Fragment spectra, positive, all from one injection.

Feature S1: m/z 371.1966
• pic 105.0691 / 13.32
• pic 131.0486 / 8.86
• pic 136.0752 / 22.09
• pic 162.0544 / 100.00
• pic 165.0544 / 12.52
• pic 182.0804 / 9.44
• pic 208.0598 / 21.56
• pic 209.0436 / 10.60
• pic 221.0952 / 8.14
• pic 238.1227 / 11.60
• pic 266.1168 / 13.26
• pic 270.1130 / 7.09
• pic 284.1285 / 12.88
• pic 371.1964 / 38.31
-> Fragments: 208.0598 C10H10NO4+, 162.0544 C9H8NO2+, 136.0752 C8H10NO+. The ion is C21H27N2O4+. Estimated probability 0.99. RT 487 s.

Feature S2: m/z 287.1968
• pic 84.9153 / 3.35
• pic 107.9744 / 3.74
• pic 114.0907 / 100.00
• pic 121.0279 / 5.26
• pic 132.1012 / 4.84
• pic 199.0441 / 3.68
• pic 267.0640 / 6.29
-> Main product ions: 132.1012 C6H14NO2+, 121.0279 C7H5O2+, 114.0907 C6H12NO+. Likely formula C14H26N2O4 ([M+H]+, ion C14H27N2O4+). Estimated probability 0.96. RT 488 s.
Ranked candidates for C14H26N2O4 [M+H]+: 41% 6-(6-acetamidohexanoylamino)hexanoic acid, CC(=O)NCCCCCC(=O)NCCCCCC(=O)O | 8% 2-(6-acetamidohexanoylamino)-4-methylpentanoic acid, CC(=O)NCCCCCC(=O)NC(CC(C)C)C(=O)O | 4% CC(=O)NCCCCNC(=O)CCCCCCC(=O)O (in silico) | 47% none of these

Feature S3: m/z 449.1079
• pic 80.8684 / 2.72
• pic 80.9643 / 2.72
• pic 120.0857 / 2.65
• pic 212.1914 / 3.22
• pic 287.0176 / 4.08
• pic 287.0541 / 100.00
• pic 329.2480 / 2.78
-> The ion is C21H21O11+. Likely class: Flavonoids. Estimated probability 0.99. RT 489 s.

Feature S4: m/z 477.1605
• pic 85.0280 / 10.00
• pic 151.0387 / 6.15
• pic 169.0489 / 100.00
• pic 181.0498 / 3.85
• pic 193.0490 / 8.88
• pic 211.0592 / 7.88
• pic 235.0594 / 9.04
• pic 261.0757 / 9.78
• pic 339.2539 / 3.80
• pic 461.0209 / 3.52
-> Peaks explained: 235.0594 C12H11O5+, 169.0489 C8H9O4+, 85.0280 C4H5O2+. Likely formula C20H28O13 ([M+H]+, ion C20H29O13+). Likely class: Organooxygen compounds. Estimated probability 0.93. RT 494 s.
Ranked candidates for C20H28O13 [M+H]+: 11% CC(=O)c1c(O)cc(OC2OC(CO)C(O)C(O)C2OC2OC(C)C(O)C(O)C2O)cc1O | 9% CC(=O)c1c(O)cc(OC2OC(COC3OC(C)C(O)C(O)C3O)C(O)C(O)C2O)cc1O (in silico) | 80% none of these

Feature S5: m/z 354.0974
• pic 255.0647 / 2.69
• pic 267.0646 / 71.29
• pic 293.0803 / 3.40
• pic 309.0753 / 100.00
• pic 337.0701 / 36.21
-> The ion is C19H16NO6+. Estimated probability 0.98. RT 496 s.

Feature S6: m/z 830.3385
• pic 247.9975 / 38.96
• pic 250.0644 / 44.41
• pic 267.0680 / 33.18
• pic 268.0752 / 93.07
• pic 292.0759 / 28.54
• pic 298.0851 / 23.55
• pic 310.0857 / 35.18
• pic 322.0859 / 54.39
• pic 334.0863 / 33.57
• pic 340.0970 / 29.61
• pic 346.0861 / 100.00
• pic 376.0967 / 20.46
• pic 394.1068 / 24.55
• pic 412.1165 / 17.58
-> Unknown. RT 516 s.

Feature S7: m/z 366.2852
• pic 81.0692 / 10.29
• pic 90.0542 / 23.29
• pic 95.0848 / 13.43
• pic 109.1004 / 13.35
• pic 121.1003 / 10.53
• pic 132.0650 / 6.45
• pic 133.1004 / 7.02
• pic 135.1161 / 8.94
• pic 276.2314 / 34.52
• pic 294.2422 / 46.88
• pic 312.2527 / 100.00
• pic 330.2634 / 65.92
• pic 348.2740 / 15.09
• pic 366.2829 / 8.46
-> Peaks explained: 330.2634 C18H36NO4+, 312.2527 C18H34NO3+, 294.2422 C18H32NO2+, 276.2314 C18H30NO+, 95.0848 C7H11+, 90.0542 C3H8NO2+. The ion is C18H40NO6+. Estimated probability 0.98. RT 519 s.

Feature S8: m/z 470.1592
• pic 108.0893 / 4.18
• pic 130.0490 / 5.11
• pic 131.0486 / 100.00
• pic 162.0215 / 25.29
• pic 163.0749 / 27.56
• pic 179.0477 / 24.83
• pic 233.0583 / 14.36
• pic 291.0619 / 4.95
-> Peaks explained: 163.0749 C10H11O2+, 162.0215 C5H8NO3S+, 131.0486 C9H7O+, 130.0490 C5H8NO3+. Likely formula C20H27N3O8S ([M+H]+, ion C20H28N3O8S+). Likely class: Carboxylic acids and derivatives. Estimated probability 0.97. RT 522 s.
Ranked candidates for C20H27N3O8S [M+H]+: 23% COc1cc(C=CCSCC(NC(=O)CCC(N)C(=O)O)C(=O)NCC(=O)O)ccc1O | 5% COc1cc(C=CCNC(CCC(=O)NC(CS)C(=O)NCC(=O)O)C(=O)O)ccc1O (in silico) | 72% none of these

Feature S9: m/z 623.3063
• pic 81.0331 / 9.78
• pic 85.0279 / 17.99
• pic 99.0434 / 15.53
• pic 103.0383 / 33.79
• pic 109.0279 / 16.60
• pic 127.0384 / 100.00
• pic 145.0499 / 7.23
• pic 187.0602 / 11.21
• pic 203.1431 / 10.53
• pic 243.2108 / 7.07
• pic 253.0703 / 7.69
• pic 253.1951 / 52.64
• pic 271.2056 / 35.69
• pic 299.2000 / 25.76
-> Fragment formulas: 127.0384 C6H7O3+, 103.0383 C4H7O3+. The ion is C32H47O12+. Estimated probability 0.95. RT 523 s.

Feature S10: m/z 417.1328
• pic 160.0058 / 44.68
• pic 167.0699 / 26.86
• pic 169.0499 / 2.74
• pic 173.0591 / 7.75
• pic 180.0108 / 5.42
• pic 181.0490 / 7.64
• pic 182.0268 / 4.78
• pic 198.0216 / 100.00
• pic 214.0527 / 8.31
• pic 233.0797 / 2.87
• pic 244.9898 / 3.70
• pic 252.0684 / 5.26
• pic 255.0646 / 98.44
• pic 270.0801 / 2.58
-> Unknown. RT 525 s.

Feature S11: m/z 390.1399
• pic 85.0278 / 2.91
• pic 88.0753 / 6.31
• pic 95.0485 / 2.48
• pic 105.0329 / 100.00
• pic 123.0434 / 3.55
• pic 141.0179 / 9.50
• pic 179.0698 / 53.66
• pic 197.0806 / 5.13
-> Assigned ions: 197.0806 C10H13O4+, 179.0698 C10H11O3+, 141.0179 C6H5O4+, 105.0329 C7H5O+. The ion is C16H24NO10+. Likely class: Organooxygen compounds. Estimated probability 1.00. RT 525 s.

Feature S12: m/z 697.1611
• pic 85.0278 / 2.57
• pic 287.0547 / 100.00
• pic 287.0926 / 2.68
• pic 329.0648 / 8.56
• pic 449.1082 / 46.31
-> Fragments: 329.0648 C17H13O7+, 287.0547 C15H11O6+. Likely formula C30H32O19 ([M+H]+, ion C30H33O19+). Likely class: Flavonoids. Estimated probability 0.94. RT 528 s.
Ranked candidates for C30H32O19 [M+H]+: 9% O=C(O)CC(=O)OCC1OC(OCC2OC(Oc3c(-c4ccc(O)cc4)oc4cc(O)cc(O)c4c3=O)C(O)C(O)C2O)C(O)C(O)C1O (in silico) | 4% O=C(O)CC(=O)OCC1OC(Oc2c(-c3ccc(OC4OC(CO)C(O)C(O)C4O)cc3)oc3cc(O)cc(O)c3c2=O)C(O)C(O)C1O (in silico) | 4% Kaempferol 3-(6''-malonylglucoside)-7-glucoside, O=C(O)CC(=O)OCC1OC(Oc2c(-c3ccc(O)cc3)oc3cc(OC4OC(CO)C(O)C(O)C4O)cc(O)c3c2=O)C(O)C(O)C1O | 83% none of these

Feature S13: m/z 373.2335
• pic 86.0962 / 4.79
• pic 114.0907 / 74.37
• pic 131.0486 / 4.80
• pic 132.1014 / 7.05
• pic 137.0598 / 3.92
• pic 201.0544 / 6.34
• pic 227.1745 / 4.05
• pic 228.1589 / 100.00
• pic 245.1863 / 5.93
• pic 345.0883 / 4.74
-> Main product ions: 228.1589 C12H22NO3+, 201.0544 C12H9O3+, 132.1014 C6H14NO2+, 131.0486 C9H7O+, 114.0907 C6H12NO+, 86.0962 C5H12N+. Likely formula C18H32N2O6 ([M+H]+, ion C18H33N2O6+). Estimated probability 0.94. RT 533 s.

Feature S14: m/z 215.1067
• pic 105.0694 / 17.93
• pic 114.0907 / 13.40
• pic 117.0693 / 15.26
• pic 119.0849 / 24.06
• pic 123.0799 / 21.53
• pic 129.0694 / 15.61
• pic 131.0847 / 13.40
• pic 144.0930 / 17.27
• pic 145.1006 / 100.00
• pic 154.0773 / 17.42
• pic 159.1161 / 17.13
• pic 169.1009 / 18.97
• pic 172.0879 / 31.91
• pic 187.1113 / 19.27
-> Assigned ions: 145.1006 C11H13+, 123.0799 C8H11O+, 119.0849 C9H11+. The ion is C14H15O2+. Estimated probability 1.00. RT 535 s.

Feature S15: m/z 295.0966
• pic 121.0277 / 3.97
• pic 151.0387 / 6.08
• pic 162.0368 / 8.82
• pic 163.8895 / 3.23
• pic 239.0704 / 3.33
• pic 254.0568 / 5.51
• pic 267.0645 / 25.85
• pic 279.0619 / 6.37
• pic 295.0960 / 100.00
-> Fragments: 267.0645 C16H11O4+, 151.0387 C8H7O3+, 121.0277 C7H5O2+. The ion is C18H15O4+. Estimated probability 0.94. RT 535 s.
Ranked candidates for C18H14O4 [M+H]+: 20% 2-(3,5-dihydroxy-4-prop-1-en-2-ylphenyl)chromen-4-one, C=C(C)c1c(O)cc(-c2cc(=O)c3ccccc3o2)cc1O | 80% none of these

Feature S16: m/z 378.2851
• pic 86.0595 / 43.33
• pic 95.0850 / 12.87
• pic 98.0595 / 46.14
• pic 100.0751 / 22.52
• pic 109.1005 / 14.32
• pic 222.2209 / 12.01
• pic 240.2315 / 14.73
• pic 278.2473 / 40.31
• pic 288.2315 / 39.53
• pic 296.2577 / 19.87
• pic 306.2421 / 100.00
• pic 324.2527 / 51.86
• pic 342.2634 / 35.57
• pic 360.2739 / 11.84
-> Fragment formulas: 324.2527 C19H34NO3+, 306.2421 C19H32NO2+, 288.2315 C19H30NO+, 278.2473 C18H32NO+, 98.0595 C5H8NO+, 86.0595 C4H8NO+. The ion is C19H40NO6+. Estimated probability 0.99. RT 535 s.

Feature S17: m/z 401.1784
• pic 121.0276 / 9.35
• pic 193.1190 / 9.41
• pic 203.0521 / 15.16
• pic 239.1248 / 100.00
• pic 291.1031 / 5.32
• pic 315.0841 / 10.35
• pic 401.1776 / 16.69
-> Assigned ions: 239.1248 C11H20NaO4+, 203.0521 C6H12NaO6+, 193.1190 C10H18NaO2+. Likely formula C17H30O9 ([M+Na]+, ion C17H30NaO9+). Estimated probability 0.91. RT 536 s.

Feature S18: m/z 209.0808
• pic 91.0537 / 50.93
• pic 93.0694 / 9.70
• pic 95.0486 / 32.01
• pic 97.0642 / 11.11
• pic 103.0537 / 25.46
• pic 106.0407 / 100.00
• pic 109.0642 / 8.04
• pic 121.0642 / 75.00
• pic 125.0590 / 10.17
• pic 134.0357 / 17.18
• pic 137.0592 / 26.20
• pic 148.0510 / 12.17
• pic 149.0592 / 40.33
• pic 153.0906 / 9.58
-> Fragment formulas: 149.0592 C9H9O2+, 121.0642 C8H9O+, 91.0537 C7H7+. The ion is C11H13O4+. Estimated probability 1.00. RT 538 s.

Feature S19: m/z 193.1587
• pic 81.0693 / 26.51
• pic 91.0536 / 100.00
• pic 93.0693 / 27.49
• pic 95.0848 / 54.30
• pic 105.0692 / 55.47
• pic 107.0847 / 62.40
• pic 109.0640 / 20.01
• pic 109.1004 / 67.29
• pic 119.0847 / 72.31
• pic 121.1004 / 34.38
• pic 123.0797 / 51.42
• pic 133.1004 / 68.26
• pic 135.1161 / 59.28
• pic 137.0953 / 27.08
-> Main product ions: 133.1004 C10H13+, 119.0847 C9H11+, 109.1004 C8H13+, 91.0536 C7H7+. Level 3: related to the [M+H-2H2O]+ ion of Dihydrojasmonic Acid, CCCCCC1C(=O)CCC1CC(=O)O, with +CH4 (+16.0313 Da). (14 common, 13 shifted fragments) Ion formula C13H21O+. The link is tentative. RT 543 s.

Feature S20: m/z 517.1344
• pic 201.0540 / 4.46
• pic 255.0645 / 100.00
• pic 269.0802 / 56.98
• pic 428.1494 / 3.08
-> Fragment formulas: 269.0802 C16H13O4+, 255.0645 C15H11O4+, 201.0540 C12H9O3+. The ion is C25H25O12+. Estimated probability 0.98. RT 546 s.
Ranked candidates for C25H24O12 [M+H]+: 13% 6'-Malonyl Ononin, COc1ccc(-c2coc3cc(OC4OC(COC(=O)CC(=O)O)C(O)C(O)C4O)ccc3c2=O)cc1 | 11% Cc1ccc(-c2coc3cc(OC4OC(COC(=O)CC(=O)O)C(O)C(O)C4O)cc(O)c3c2=O)cc1 | 4% 4-Malonyl ononin (NMR), COc1ccc(-c2coc3cc(OC4OC(CO)C(OC(=O)CC(=O)O)C(O)C4O)ccc3c2=O)cc1 | 72% none of these

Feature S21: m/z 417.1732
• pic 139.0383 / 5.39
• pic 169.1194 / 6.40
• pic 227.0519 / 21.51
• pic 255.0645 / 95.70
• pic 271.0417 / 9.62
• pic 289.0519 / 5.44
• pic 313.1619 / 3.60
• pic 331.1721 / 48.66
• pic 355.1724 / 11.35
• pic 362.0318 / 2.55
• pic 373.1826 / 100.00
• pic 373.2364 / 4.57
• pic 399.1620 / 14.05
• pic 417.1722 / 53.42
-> Fragments: 373.1826 C16H30NaO8+, 331.1721 C14H28NaO7+. Likely formula C17H30O10 ([M+Na]+, ion C17H30NaO10+). Likely class: Fatty Acyls. Estimated probability 0.96. RT 548 s.

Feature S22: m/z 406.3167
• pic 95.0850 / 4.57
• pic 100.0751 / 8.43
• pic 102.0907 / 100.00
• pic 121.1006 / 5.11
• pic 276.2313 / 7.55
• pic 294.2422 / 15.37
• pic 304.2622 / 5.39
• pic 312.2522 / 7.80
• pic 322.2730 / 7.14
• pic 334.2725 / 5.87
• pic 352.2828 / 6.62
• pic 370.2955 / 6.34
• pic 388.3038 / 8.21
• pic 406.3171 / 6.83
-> Fragment formulas: 388.3038 C21H42NO5+, 294.2422 C18H32NO2+, 102.0907 C5H12NO+, 100.0751 C5H10NO+. The ion is C21H44NO6+. Likely class: Fatty Acyls. Estimated probability 0.95. RT 548 s.

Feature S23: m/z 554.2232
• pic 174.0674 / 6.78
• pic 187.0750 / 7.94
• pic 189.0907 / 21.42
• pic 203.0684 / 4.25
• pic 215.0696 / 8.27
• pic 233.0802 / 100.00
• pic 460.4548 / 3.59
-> Peaks explained: 233.0802 C13H13O4+, 215.0696 C13H11O3+, 189.0907 C12H13O2+, 187.0750 C12H11O2+. Likely formula C26H32O12 ([M+NH4]+, ion C26H36NO12+). Likely class: Lignan glycosides. Estimated probability 0.99. RT 554 s.

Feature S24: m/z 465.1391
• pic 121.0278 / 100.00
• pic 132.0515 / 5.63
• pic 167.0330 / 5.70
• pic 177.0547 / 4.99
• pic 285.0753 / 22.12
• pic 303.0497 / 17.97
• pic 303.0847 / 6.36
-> Fragment formulas: 303.0847 C16H15O6+, 285.0753 C16H13O5+, 167.0330 C8H7O4+, 121.0278 C7H5O2+. Likely formula C22H24O11 ([M+H]+, ion C22H25O11+). Estimated probability 0.91. RT 555 s.

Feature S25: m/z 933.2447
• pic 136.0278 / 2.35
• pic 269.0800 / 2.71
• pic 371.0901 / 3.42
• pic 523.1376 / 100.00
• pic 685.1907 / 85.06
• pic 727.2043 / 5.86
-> Not annotated. RT 555 s.

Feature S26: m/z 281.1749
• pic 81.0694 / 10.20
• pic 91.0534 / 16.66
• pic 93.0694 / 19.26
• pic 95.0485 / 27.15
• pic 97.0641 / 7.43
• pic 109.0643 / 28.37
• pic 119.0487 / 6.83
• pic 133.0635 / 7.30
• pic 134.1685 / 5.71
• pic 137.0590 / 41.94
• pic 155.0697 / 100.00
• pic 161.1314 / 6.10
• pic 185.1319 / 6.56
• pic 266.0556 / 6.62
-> Assigned ions: 155.0697 C8H11O3+, 137.0590 C8H9O2+. Likely formula C16H24O4 ([M+H]+, ion C16H25O4+). Estimated probability 0.92. RT 558 s.

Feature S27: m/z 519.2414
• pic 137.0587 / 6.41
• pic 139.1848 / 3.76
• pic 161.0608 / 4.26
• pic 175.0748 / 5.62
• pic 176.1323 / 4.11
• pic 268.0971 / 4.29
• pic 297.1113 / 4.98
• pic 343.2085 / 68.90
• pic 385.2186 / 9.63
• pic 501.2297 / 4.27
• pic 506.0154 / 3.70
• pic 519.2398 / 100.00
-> Main product ions: 385.2186 C18H34NaO7+, 343.2085 C16H32NaO6+, 175.0748 C11H11O2+, 137.0587 C8H9O2+. Likely formula C22H40O12 ([M+Na]+, ion C22H40NaO12+). Estimated probability 0.96. RT 560 s.

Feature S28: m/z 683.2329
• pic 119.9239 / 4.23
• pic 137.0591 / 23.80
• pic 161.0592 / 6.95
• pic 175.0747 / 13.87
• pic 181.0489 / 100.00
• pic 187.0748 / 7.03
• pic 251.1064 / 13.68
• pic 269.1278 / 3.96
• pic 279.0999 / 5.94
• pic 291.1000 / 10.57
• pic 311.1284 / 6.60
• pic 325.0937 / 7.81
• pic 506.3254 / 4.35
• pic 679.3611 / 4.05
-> Fragments: 291.1000 C19H15O3+, 251.1064 C17H15O2+, 187.0748 C12H11O2+, 181.0489 C9H9O4+, 175.0747 C11H11O2+, 137.0591 C8H9O2+. The ion is C35H39O14+. Estimated probability 0.99. RT 561 s.

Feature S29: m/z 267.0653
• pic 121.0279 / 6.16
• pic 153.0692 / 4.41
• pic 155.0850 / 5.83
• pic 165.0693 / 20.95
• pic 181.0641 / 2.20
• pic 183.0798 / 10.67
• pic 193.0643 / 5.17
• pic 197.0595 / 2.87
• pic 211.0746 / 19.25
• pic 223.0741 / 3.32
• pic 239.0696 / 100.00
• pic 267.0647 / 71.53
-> Assigned ions: 239.0696 C15H11O3+, 211.0746 C14H11O2+, 193.0643 C14H9O+, 183.0798 C13H11O+. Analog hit: 1-Hydroxyanthraquinone | O=C1c2ccccc2C(=O)c2c(O)cccc21 | [M+H]+ | delta +42.0106 | +C2H2O. 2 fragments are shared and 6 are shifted. Likely C16H10O4, observed as [M+H]+. The formula is firmer than the structure. RT 564 s.

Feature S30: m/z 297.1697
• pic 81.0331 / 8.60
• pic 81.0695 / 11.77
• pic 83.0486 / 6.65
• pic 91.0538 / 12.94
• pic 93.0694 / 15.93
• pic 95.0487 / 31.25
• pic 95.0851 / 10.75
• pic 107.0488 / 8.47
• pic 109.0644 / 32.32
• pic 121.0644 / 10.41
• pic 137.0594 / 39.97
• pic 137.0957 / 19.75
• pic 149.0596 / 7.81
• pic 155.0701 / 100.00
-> Peaks explained: 155.0701 C8H11O3+, 137.0957 C9H13O+, 137.0594 C8H9O2+, 109.0644 C7H9O+, 95.0487 C6H7O+, 93.0694 C7H9+. The ion is C16H25O5+. Estimated probability 0.99. RT 568 s.

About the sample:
Organism or sample type: Sorghum bicolor
Acquired on: Orbitrap Fusion
Preparation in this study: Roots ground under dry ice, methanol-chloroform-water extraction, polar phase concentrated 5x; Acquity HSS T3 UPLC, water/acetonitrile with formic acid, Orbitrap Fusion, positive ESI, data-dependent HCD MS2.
This injection: method: HSS T3 reversed-phase LC, positive ESI, Orbitrap Fusion; strain: accession PI56; material: root
Study: Sorghum Root Metabolomics
Tags: Sorghum, root, plant
